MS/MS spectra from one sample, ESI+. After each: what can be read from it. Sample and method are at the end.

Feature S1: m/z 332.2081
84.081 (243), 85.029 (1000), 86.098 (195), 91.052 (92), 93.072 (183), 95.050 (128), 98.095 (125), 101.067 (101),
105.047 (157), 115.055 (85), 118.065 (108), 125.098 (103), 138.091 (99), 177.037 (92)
Level 3: CAR 9:1;O2 | C16H29NO6 | [M+H]+. The places of the oxygens and of any double bond are not determined. Retention time: 147 s.
Fragment ions: 138.091 C8H12NO+; 125.098 C8H13O+; 118.065 C8H8N+; 115.055 C9H7+; 98.095 C6H12N+; 95.050 C6H7O+; 86.098 C5H12N+; 85.029 C4H5O2+; 84.081 C5H10N+

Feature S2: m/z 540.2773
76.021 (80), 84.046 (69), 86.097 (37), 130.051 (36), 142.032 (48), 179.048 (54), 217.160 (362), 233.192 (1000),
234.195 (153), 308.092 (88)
Likely formula C26H41N3O7S ([M+H]+, ion C26H42N3O7S+). Likely class: Carboxylic acids and derivatives. Retention time: 174 s.
Fragment ions: 308.092 C10H18N3O6S+; 217.160 C15H21O+; 142.032 C6H8NOS+; 84.046 C4H6NO+; 76.021 C2H6NS+

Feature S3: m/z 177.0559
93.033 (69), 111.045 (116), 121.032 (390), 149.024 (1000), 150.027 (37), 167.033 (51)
Composition C10H9O3+; not identified further. Retention time: 191 s.
Ranked candidates for C10H10O4 [M+H-H2O]+: Monoethyl phthalate, CCOC(=O)c1ccccc1C(=O)O, p=0.35; something else, p=0.65
Fragment ions: 149.024 C8H5O3+ (loss of C2H4); 111.045 C6H7O2+ (loss of C4H2O); 93.033 C6H5O+ (loss of C4H4O2)

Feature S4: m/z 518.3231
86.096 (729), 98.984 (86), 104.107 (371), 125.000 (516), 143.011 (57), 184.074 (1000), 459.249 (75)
Composition C24H50NNaO7P+; not identified further. Another ion of the same compound would help confirm this. Retention time: 215 s.
Fragment ions: 459.249 C21H41NaO7P+ (loss of C3H9N); 104.107 C5H14NO+; 86.096 C5H12N+

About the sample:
Source: Mus musculus
MS platform: maXis
Health: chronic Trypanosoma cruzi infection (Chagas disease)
Material: heart tissue
Title: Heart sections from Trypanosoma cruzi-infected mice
